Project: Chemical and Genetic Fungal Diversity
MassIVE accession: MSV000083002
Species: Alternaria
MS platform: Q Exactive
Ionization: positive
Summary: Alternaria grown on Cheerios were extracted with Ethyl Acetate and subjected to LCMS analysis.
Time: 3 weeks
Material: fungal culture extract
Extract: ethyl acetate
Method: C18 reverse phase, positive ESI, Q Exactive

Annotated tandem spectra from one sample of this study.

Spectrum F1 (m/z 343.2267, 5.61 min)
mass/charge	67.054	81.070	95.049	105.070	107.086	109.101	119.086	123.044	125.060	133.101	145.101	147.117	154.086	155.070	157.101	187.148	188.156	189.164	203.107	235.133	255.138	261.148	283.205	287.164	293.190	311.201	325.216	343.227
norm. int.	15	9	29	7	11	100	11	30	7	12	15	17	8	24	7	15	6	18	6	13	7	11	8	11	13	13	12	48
ann	C5H7+	C6H9+	C6H7O+	C8H9+	C8H11+	C8H13+	C9H11+	C7H7O2+	C7H9O2+	C10H13+	C11H13+ (loss of C11H18O3)	C11H15+ (loss of C11H16O3)	-	C8H11O3+ (loss of C14H20)	C12H13+ (loss of C10H18O3)	C14H19+ (loss of C8H12O3)	-	C14H21+ (loss of C8H10O3)	C13H15O2+ (loss of C9H16O)	C14H19O3+ (loss of C8H12)	C17H19O2+ (loss of C5H12O)	C16H21O3+ (loss of C6H10)	C20H27O+ (loss of C2H4O2)	C18H23O3+ (loss of C4H8)	C21H25O+ (loss of CH6O2)	C21H27O2+ (loss of CH4O)	C22H29O2+ (loss of H2O)	precursor
The ion is C22H31O3+. Confidence 1.00.

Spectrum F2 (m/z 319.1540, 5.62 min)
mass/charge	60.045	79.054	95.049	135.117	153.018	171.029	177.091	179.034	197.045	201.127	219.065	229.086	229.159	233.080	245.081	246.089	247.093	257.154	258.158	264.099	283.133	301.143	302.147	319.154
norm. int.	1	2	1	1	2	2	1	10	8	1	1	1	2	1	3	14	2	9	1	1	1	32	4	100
ann	-	C6H7+	-	-	C7H5O4+ (loss of C11H18O)	C7H7O5+ (loss of C11H16)	C11H13O2+ (loss of C7H10O3)	C9H7O4+ (loss of C9H16O)	C9H9O5+ (loss of C9H14)	-	C12H11O4+ (loss of C6H12O)	C14H13O3+ (loss of C4H10O2)	C16H21O+ (loss of C2H2O4)	-	C14H13O4+ (loss of C4H10O)	C14H14O4+•	-	C17H21O2+ (loss of CH2O3)	-	-	C18H19O3+ (loss of 2 H2O)	C18H21O4+ (loss of H2O)	-	precursor
Likely formula C18H22O5 ([M+H]+, ion C18H23O5+). Confidence 0.94.

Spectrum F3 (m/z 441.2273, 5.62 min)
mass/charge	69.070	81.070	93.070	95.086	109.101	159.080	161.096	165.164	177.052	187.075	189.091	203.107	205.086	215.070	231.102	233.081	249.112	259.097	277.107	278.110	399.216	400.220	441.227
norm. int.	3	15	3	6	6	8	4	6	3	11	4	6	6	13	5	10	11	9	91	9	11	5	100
ann	-	C6H9+	-	C7H11+	C8H13+	C11H11O+	C11H13O+	C12H21+	-	C12H11O2+	C12H13O2+	C13H15O2+	C12H13O3+	C13H11O3+	C14H15O3+	C13H13O4+	C14H17O4+ (loss of C12H16O2)	C15H15O4+ (loss of C11H18O2)	C15H17O5+ (loss of C11H16O)	-	C24H31O5+ (loss of C2H2O)	-	precursor
The ion is C26H33O6+. Confidence 0.97.

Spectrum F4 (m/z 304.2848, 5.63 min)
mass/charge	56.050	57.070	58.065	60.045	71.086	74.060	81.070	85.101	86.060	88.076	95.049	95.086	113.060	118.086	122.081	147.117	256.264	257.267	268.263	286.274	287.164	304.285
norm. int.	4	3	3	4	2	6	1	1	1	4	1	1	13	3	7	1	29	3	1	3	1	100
ann	C3H6N+	C4H9+	C3H8N+	C2H6NO+	C5H11+	C3H8NO+	-	-	C4H8NO+	C4H10NO+	-	-	C6H9O2+ (loss of C11H29NO)	C5H12NO2+ (loss of C12H26O)	C4H12NO3+ (loss of C13H26)	-	C16H34NO+ (loss of CH4O2)	-	-	C17H36NO2+ (loss of H2O)	-	precursor
The ion is C17H38NO3+. Likely class: Organonitrogen compounds. Confidence 0.99.

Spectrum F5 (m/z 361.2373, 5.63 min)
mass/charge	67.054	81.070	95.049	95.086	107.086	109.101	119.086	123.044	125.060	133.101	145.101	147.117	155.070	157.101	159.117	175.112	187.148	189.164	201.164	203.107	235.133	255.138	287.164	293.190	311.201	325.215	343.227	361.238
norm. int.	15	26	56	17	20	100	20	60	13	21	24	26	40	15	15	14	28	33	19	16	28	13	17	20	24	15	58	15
ann	C5H7+	C6H9+	C6H7O+	C7H11+	C8H11+	C8H13+	C9H11+	C7H7O2+	C7H9O2+	C10H13+	C11H13+	C11H15+	C8H11O3+	C12H13+	C12H15+	C12H15O+ (loss of C10H18O3)	C14H19+ (loss of C8H14O4)	C14H21+ (loss of C8H12O4)	C15H21+ (loss of C7H12O4)	C13H15O2+ (loss of C9H18O2)	C14H19O3+ (loss of C8H14O)	-	C18H23O3+ (loss of C4H10O)	C21H25O+ (loss of CH8O3)	C21H27O2+ (loss of CH6O2)	C22H29O2+ (loss of 2 H2O)	C22H31O3+ (loss of H2O)	precursor
The ion is C22H33O4+. Likely class: Prenol lipids. Confidence 1.00.

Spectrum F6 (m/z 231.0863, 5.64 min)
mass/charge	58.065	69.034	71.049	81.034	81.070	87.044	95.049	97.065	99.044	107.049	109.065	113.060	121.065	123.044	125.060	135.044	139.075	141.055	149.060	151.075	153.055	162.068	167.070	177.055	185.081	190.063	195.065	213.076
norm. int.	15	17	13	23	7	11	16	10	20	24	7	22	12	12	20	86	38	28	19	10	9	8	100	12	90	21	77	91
ann	-	C4H5O+ (loss of C6H10O5)	C4H7O+ (loss of C6H8O5)	C5H5O+ (loss of C5H10O5)	C6H9+ (loss of C4H6O6)	C4H7O2+ (loss of C6H8O4)	C6H7O+ (loss of C4H8O5)	C6H9O+ (loss of C4H6O5)	C5H7O2+ (loss of C5H8O4)	C7H7O+ (loss of C3H8O5)	C7H9O+ (loss of C3H6O5)	C6H9O2+ (loss of C4H6O4)	C8H9O+ (loss of C2H6O5)	C7H7O2+ (loss of C3H8O4)	C7H9O2+ (loss of C3H6O4)	C8H7O2+ (loss of C2H8O4)	C8H11O2+ (loss of C2H4O4)	C7H9O3+ (loss of C3H6O3)	C9H9O2+ (loss of CH6O4)	C9H11O2+ (loss of CH4O4)	C8H9O3+ (loss of C2H6O3)	-	C9H11O3+ (loss of CH2O2 + H2O)	C10H9O3+ (loss of 3 H2O)	C9H13O4+ (loss of CH2O2)	-	C10H11O4+ (loss of 2 H2O)	C10H13O5+ (loss of H2O)
The ion is C10H15O6+. Confidence 0.99.

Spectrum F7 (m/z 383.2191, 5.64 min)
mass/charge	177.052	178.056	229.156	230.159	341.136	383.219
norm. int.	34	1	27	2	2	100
ann	C8H10NaO3+	-	C14H22NaO+ (loss of C8H10O3)	-	-	precursor
Likely formula C22H32O4 ([M+Na]+, ion C22H32NaO4+). Likely class: Prenol lipids. Confidence 0.99.

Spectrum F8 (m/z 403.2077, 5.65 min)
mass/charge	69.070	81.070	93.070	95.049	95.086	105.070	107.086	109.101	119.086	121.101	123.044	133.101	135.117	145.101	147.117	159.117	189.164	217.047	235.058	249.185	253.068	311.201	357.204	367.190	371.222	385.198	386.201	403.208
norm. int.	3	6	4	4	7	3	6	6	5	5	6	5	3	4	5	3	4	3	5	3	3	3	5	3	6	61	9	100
ann	C5H9+	C6H9+	C7H9+	C6H7O+	C7H11+	C8H9+	C8H11+	C8H13+	C9H11+	-	C7H7O2+	C10H13+	C10H15+	C11H13+	C11H15+	C12H15+	C14H21+	C10H10NaO4+ (loss of C11H22O2)	C10H12NaO5+ (loss of C11H20O)	C16H25O2+ (loss of C5H7NaO4)	C10H14NaO6+ (loss of C11H18)	C21H27O2+ (loss of H5NaO4)	C20H30NaO4+ (loss of CH2O2)	-	-	C21H30NaO5+ (loss of H2O)	-	precursor
Likely formula C21H32O6 ([M+Na]+, ion C21H32NaO6+). Confidence 0.95.

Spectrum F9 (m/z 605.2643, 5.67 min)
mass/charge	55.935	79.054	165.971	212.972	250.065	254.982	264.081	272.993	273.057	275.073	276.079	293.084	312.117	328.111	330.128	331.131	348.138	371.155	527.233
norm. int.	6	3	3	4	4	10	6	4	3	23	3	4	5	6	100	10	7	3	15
No confident match or formula.

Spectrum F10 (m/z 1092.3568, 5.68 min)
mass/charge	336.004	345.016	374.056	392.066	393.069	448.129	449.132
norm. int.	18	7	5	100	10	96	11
Unassigned.

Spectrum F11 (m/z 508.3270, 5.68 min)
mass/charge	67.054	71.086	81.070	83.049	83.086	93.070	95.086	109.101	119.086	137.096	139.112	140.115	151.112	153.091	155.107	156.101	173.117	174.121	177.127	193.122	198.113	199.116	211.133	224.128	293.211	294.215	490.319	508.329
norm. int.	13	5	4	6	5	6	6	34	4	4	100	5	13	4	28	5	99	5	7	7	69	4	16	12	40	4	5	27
ann	C5H7+	C5H11+	-	C5H7O+	C6H11+	C7H9+	C7H11+	C8H13+	C9H11+	C9H13O+	C9H15O+	-	C10H15O+	C9H13O2+	C9H15O2+	C8H14NO2+	C9H17O3+	-	C12H17O+	C12H17O2+	C10H16NO3+	-	C12H19O3+	C12H18NO3+	C18H29O3+	-	-	precursor
Tentative composition C28H46NO7+. Confidence 0.63.

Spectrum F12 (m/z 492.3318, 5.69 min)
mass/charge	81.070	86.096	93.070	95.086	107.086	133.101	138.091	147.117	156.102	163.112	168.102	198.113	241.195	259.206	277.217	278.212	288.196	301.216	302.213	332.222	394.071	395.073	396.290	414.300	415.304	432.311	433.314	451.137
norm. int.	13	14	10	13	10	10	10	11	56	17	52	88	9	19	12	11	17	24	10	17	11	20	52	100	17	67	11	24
ann	C6H9+	C5H12N+	C7H9+	C7H11+	C8H11+	C10H13+	C8H12NO+	C11H15+	C8H14NO2+	C11H15O+	C9H14NO2+	C10H16NO3+	C18H25+	C18H27O+	C18H29O2+	C17H28NO2+	C18H26NO2+	C20H29O2+ (loss of C8H17NO4)	-	C20H30NO3+ (loss of C8H16O3)	-	-	C26H38NO2+ (loss of C2H8O4)	C26H40NO3+ (loss of C2H6O3)	-	C26H42NO4+ (loss of C2H4O2)	-	-
The ion is C28H46NO6+. Confidence 0.99.

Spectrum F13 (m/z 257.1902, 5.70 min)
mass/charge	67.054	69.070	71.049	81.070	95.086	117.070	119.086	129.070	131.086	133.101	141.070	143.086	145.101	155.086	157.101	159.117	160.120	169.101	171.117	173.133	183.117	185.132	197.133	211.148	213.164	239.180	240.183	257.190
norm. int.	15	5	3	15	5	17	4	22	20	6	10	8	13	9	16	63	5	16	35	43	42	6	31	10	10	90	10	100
ann	C5H7+ (loss of C13H18O)	C5H9+ (loss of C13H16O)	-	C6H9+ (loss of C12H16O)	C7H11+ (loss of C11H14O)	C9H9+ (loss of C9H16O)	C9H11+ (loss of C9H14O)	C10H9+ (loss of C8H16O)	C10H11+ (loss of C8H14O)	C10H13+ (loss of C8H12O)	C11H9+ (loss of C7H16O)	C11H11+ (loss of C7H14O)	C11H13+ (loss of C7H12O)	C12H11+ (loss of C6H14O)	C12H13+ (loss of C6H12O)	C12H15+ (loss of C6H10O)	-	C13H13+ (loss of C5H12O)	C13H15+ (loss of C5H10O)	C13H17+ (loss of C5H8O)	C14H15+ (loss of C4H10O)	C14H17+ (loss of C4H8O)	C15H17+ (loss of C3H8O)	C16H19+ (loss of C2H6O)	C16H21+ (loss of C2H4O)	C18H23+ (loss of H2O)	-	precursor
The ion is C18H25O+. Confidence 1.00.

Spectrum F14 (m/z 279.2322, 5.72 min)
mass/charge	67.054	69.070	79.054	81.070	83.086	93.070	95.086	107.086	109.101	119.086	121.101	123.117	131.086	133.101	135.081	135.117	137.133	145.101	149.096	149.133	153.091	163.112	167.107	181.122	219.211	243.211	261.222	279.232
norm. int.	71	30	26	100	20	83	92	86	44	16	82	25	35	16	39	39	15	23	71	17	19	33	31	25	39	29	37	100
ann	C5H7+	C5H9+	C6H7+	C6H9+ (loss of C12H22O2)	C6H11+ (loss of C12H20O2)	C7H9+ (loss of C11H22O2)	C7H11+ (loss of C11H20O2)	C8H11+ (loss of C10H20O2)	C8H13+ (loss of C10H18O2)	C9H11+ (loss of C9H20O2)	-	C9H15+ (loss of C9H16O2)	C10H11+ (loss of C8H20O2)	C10H13+ (loss of C8H18O2)	C9H11O+ (loss of C9H20O)	C10H15+ (loss of C8H16O2)	C10H17+ (loss of C8H14O2)	C11H13+ (loss of C7H18O2)	C10H13O+ (loss of C8H18O)	C11H17+ (loss of C7H14O2)	C9H13O2+ (loss of C9H18)	C11H15O+ (loss of C7H16O)	C10H15O2+ (loss of C8H16)	C11H17O2+ (loss of C7H14)	C16H27+ (loss of C2H4O2)	C18H27+ (loss of 2 H2O)	C18H29O+ (loss of H2O)	precursor
The ion is C18H31O2+. Likely class: Fatty Acyls. Confidence 1.00.

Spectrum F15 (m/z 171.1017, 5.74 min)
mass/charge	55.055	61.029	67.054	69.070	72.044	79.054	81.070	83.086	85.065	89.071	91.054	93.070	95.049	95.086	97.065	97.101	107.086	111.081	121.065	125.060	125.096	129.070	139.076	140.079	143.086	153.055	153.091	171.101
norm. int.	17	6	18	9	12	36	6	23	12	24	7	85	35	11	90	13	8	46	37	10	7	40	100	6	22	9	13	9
ann	C4H7+ (loss of C5H8O3)	C2H5O2+ (loss of C7H10O)	C5H7+ (loss of C4H8O3)	C5H9+ (loss of C4H6O3)	-	C6H7+ (loss of C3H8O3)	C6H9+ (loss of C3H6O3)	C6H11+ (loss of C3H4O3)	C5H9O+ (loss of C4H6O2)	-	C7H7+ (loss of C2H8O3)	C7H9+ (loss of C2H6O3)	C6H7O+ (loss of C3H8O2)	C7H11+ (loss of C2H4O3)	C6H9O+ (loss of C3H6O2)	C7H13+ (loss of C2H2O3)	C8H11+ (loss of CH2O2 + H2O)	C7H11O+ (loss of C2H4O2)	C8H9O+ (loss of CH6O2)	C7H9O2+ (loss of C2H6O)	C8H13O+ (loss of CH2O2)	-	C8H11O2+ (loss of CH4O)	-	-	-	C9H13O2+ (loss of H2O)	precursor
The ion is C9H15O3+. Confidence 0.99.

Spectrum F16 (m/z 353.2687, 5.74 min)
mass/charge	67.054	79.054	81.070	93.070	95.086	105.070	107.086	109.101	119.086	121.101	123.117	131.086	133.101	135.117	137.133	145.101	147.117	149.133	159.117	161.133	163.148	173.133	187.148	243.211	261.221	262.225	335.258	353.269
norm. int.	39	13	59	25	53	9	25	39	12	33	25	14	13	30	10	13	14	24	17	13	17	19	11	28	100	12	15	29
ann	C5H7+	C6H7+	C6H9+	C7H9+	C7H11+	C8H9+	C8H11+	C8H13+	C9H11+	-	C9H15+	C10H11+	C10H13+	C10H15+	C10H17+	C11H13+	C11H15+	C11H17+	C12H15+ (loss of C9H22O4)	C12H17+ (loss of C9H20O4)	C12H19+ (loss of C9H18O4)	C13H17+ (loss of C8H20O4)	C14H19+ (loss of C7H18O4)	C18H27+ (loss of C3H10O4)	C18H29O+ (loss of C3H8O3)	-	C21H35O3+ (loss of H2O)	precursor
The ion is C21H37O4+. Confidence 1.00.

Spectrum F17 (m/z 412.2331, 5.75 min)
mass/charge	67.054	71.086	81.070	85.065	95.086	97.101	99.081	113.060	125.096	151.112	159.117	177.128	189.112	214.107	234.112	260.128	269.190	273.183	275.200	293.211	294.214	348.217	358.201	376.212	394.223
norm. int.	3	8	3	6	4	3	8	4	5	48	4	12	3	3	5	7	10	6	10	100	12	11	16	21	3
ann	-	C5H11+	-	C5H9O+	-	-	C6H11O+	-	C8H13O+	C10H15O+	-	C12H17O+	-	-	C13H16NO3+ (loss of C8H18O4)	-	C19H25O+ (loss of C2H9NO6)	-	C18H27O2+ (loss of C3H7NO5)	C18H29O3+ (loss of C3H5NO4)	-	C20H30NO4+ (loss of CH2O2 + H2O)	C21H28NO4+ (loss of 3 H2O)	C21H30NO5+ (loss of 2 H2O)	-
Ion C21H34NO7+; neutral C21H33NO7, RDBE 6; structure open.

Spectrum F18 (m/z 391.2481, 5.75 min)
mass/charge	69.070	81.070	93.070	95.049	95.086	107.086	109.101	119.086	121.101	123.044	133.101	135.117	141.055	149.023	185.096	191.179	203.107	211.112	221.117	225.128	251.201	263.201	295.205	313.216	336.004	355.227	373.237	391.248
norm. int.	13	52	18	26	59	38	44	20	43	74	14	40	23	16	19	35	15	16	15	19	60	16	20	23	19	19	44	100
ann	C5H9+	C6H9+	C7H9+	C6H7O+	C7H11+	C8H11+	C8H13+	C9H11+	-	C7H7O2+	C10H13+	C10H15+	C7H9O3+	C8H5O3+	C13H13O+	C14H23+	C13H15O2+ (loss of C10H20O3)	C15H15O+ (loss of C8H20O4)	C13H17O3+ (loss of C10H18O2)	-	C16H27O2+ (loss of C7H8O3)	C17H27O2+ (loss of C6H8O3)	C21H27O+ (loss of C2H8O4)	C21H29O2+ (loss of C2H6O3)	-	C23H31O3+ (loss of 2 H2O)	C23H33O4+ (loss of H2O)	precursor
The ion is C23H35O5+. Likely class: Prenol lipids. Confidence 1.00.

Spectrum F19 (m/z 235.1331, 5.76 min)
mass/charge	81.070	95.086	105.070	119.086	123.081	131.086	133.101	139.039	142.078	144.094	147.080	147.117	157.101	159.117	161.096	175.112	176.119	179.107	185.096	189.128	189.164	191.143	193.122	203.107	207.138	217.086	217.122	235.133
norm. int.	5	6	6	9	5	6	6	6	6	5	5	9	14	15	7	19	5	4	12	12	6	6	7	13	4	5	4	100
ann	C6H9+ (loss of C8H10O3)	C7H11+ (loss of C7H8O3)	C8H9+ (loss of C6H10O3)	C9H11+ (loss of C5H8O3)	C8H11O+ (loss of C6H8O2)	C10H11+ (loss of C4H8O3)	C10H13+ (loss of C4H6O3)	C7H7O3+ (loss of C7H12)	C11H10+•	C11H12+•	C10H11O+ (loss of C4H8O2)	C11H15+ (loss of C3H4O3)	C12H13+ (loss of C2H6O3)	C12H15+ (loss of C2H4O3)	C11H13O+ (loss of C3H6O2)	C12H15O+ (loss of C2H4O2)	C12H16O+•	C11H15O2+ (loss of C3H4O)	C13H13O+ (loss of CH6O2)	C13H17O+ (loss of CH2O2)	-	C13H19O+ (loss of CO2)	C12H17O2+ (loss of C2H2O)	C13H15O2+ (loss of CH4O)	C13H19O2+ (loss of CO)	-	C14H17O2+ (loss of H2O)	precursor
The ion is C14H19O3+. Likely class: Pyrans. Confidence 1.00.

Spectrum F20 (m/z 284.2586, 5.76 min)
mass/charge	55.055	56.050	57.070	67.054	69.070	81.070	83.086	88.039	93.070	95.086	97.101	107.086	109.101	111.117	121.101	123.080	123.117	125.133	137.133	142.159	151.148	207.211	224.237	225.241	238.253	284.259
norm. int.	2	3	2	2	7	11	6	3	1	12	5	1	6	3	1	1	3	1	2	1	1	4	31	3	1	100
ann	C4H7+	C3H6N+	C4H9+	C5H7+	C5H9+	C6H9+	C6H11+	C3H6NO2+ (loss of C14H28)	-	C7H11+ (loss of C10H23NO2)	C7H13+ (loss of C10H21NO2)	-	C8H13+ (loss of C9H21NO2)	C8H15+ (loss of C9H19NO2)	-	-	C9H15+ (loss of C8H19NO2)	C9H17+ (loss of C8H17NO2)	C10H17+ (loss of C7H17NO2)	-	-	C15H27+ (loss of C2H7NO2)	C15H30N+ (loss of C2H4O2)	-	C16H32N+ (loss of CH2O2)	precursor
The ion is C17H34NO2+. Confidence 1.00.
